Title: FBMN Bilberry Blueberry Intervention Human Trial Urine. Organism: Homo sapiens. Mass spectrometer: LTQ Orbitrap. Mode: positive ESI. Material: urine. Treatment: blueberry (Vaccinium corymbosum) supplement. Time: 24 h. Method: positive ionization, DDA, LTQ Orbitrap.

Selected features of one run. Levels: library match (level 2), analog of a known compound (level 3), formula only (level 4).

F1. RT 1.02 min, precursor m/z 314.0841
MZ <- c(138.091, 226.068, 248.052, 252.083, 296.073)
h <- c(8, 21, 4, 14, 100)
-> Composition C11H17NNaO8+; not identified further. (p = 0.98)

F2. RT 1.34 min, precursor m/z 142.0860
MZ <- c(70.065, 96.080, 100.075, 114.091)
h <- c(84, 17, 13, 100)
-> Composition C7H12NO2+; not identified further. (p = 1.00)

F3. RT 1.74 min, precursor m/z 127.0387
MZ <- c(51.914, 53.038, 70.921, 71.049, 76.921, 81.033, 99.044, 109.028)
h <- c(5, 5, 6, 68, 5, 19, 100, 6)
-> Composition C6H7O3+; not identified further. (p = 1.00)

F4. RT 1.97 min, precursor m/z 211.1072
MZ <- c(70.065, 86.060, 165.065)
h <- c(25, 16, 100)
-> C10H15N2O3+; most likely C10H14N2O3 as [M+H]+. No structure assigned. Likely class: Carboxylic acids and derivatives. (p = 0.92).
Structure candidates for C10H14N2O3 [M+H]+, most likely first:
  Cyclic-Pro-hyp, O=C1C2CC(O)CN2C(=O)C2CCCN12, p=37%
  C=CCC1C(=O)N2CCCC2C(=O)N1O, p=5%
  something else, p=58%

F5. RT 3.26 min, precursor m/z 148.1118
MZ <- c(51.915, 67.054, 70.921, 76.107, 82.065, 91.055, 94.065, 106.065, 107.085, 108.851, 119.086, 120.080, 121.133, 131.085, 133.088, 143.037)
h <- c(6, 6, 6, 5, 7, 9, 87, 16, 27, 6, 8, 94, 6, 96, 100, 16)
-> Composition C10H14N+; not identified further. (p = 1.00)

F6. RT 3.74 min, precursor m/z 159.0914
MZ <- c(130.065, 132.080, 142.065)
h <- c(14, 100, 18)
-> C10H11N2+; most likely C10H10N2 as [M+H]+. No structure assigned. (p = 0.80).
Structure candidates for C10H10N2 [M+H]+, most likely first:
  1,2,3,4-tetrahydropyrrolo[2,3-b]indole, c1ccc2c3c([nH]c2c1)NCC3, p=15%
  something else, p=85%

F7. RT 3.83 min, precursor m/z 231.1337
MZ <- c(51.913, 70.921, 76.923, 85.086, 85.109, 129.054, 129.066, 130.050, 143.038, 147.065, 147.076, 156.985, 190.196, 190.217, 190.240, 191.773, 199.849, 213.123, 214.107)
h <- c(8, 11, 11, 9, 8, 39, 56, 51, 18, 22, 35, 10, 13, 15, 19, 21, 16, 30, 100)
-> C10H19N2O4+; most likely C10H18N2O4 as [M+H]+. No structure assigned. Likely class: Carboxylic acids and derivatives. (p = 0.91)

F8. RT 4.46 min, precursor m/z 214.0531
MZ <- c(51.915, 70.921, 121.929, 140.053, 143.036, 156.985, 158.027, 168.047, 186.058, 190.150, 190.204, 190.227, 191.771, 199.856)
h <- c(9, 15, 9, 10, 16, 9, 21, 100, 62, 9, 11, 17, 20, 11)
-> C9H12NO3S+; most likely C9H11NO3S as [M+H]+. No structure assigned. (p = 0.95)

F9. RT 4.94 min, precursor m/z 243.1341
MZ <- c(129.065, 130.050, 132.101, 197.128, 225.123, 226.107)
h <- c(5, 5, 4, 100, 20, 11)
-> Level 3: C11H18N2O4 | [M+H]+ | PyroglutamylIsoleucine or isomer | CCC(C)C(NC(=O)C1CCC(=O)N1)C(=O)O. Compound class: Carboxylic acids and derivatives.

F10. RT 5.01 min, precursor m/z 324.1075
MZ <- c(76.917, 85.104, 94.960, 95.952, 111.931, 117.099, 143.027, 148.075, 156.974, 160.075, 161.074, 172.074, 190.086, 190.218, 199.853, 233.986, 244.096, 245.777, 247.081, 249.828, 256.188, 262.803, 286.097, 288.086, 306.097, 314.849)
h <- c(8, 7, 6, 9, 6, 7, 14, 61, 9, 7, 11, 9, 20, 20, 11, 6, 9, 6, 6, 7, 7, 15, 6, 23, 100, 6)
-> Composition C15H18NO7+; not identified further. (p = 0.94)

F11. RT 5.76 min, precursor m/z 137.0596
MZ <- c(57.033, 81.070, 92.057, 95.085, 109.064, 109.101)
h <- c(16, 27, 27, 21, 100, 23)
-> Composition C8H9O2+; not identified further. (p = 1.00).
Structure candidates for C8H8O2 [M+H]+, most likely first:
  Phenylacetic acid, O=C(O)Cc1ccccc1, p=25%
  Anisaldehyde, COc1ccc(C=O)cc1, p=9%
  2,5-Dimethyl-1,4-benzoquinone, CC1=CC(=O)C(C)=CC1=O, p=5%
  CC1=C(C)C(=O)C=CC1=O, p=3%
  2,6-Dimethylbenzoquinone, CC1=CC(=O)C=C(C)C1=O, p=3%
  something else, p=55%

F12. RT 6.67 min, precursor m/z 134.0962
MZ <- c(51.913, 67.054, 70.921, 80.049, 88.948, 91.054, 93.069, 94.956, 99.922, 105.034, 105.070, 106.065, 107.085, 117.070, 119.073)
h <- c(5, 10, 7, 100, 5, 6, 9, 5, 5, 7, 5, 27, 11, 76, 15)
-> Composition C9H12N+; not identified further. (p = 1.00)

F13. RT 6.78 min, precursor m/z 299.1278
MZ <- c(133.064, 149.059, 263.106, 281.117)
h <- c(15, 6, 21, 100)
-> Composition C18H19O4+; not identified further. (p = 1.00)

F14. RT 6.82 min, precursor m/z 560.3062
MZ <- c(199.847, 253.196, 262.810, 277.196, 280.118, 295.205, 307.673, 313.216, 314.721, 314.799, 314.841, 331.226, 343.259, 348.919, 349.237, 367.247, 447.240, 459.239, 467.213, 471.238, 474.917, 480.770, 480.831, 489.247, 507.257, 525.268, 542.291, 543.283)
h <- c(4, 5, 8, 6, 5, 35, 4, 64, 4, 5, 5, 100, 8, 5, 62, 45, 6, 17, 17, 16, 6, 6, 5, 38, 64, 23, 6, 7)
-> C27H46NO11+; most likely C27H42O11 as [M+NH4]+. No structure assigned. Likely class: Steroids and steroid derivatives. (p = 0.98).
Structure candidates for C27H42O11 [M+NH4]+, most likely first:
  Cortolone-3-glucuronide, CC12CC(OC3OC(C(=O)O)C(O)C(O)C3O)CCC1CCC1C2C(=O)CC2(C)C1CCC2(O)C(O)CO, p=27%
  CC12CCC(O)CC1CCC1C2C(O)CC2(C)C1CCC2(O)C(=O)COC1OC(C(=O)O)C(O)C(O)C1O, p=12%
  CC12CCC(OC3OC(C(=O)O)C(O)C(O)C3O)CC1CCC1C2C(=O)CC2(C)C1CCC2(O)C(O)CO, p=10%
  CC12CC(=O)C(OC3OC(C(=O)O)C(O)C(O)C3O)CC1CCC1C2C(O)CC2(C)C1CCC2(O)CCO, p=3%
  something else, p=48%

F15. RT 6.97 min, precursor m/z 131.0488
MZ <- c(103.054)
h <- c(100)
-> Composition C9H7O+; not identified further. (p = 1.00).
Structure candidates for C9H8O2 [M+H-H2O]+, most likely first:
  Cinnamic acid, O=C(O)C=Cc1ccccc1, p=10%
  something else, p=90%

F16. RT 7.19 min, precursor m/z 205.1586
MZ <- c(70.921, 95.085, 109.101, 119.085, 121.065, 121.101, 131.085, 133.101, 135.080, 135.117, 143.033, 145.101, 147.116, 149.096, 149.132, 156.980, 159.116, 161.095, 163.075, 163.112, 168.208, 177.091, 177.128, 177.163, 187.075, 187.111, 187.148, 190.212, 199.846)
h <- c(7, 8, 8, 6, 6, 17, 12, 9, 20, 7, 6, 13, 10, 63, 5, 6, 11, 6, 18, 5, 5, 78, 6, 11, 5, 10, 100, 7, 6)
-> Composition C14H21O+; not identified further. (p = 0.99)

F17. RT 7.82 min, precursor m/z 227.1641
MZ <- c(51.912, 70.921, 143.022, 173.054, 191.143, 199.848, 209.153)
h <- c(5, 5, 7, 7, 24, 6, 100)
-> Composition C13H23O3+; not identified further. (p = 0.98).
Structure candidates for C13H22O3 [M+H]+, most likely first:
  CC12CCC(O)C(C)(C)C13CCC(C2)OO3, p=13%
  Boscialin, CC(=O)C=CC1(O)C(C)CC(O)CC1(C)C, p=4%
  something else, p=83%

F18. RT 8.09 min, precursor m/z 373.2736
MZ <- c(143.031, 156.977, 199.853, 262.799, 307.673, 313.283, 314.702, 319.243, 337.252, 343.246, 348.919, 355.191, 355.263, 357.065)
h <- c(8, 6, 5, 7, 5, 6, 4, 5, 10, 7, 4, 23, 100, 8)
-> Composition C24H37O3+; not identified further. Likely class: Steroids and steroid derivatives. (p = 1.00).
Structure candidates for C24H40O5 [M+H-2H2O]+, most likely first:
  Muricholic acid, CC(CCC(=O)O)C1CCC2C3C(O)C(O)C4CC(O)CCC4(C)C3CCC12C, p=30%
  cholic acid, CC(CCC(=O)O)C1CCC2C3C(O)CC4CC(O)CCC4(C)C3CC(O)C12C, p=6%
  something else, p=64%

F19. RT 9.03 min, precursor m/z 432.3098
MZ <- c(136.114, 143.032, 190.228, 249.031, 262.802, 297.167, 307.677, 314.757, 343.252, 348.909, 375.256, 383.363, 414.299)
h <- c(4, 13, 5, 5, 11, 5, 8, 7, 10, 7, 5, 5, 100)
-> Composition C26H42NO4+; not identified further. (p = 0.93)

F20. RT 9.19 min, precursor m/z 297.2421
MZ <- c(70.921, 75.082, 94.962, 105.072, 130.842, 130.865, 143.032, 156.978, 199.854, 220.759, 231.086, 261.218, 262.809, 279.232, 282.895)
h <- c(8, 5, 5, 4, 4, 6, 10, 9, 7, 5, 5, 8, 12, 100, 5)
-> C18H33O3+; most likely C18H32O3 as [M+H]+. No structure assigned. (p = 0.91)
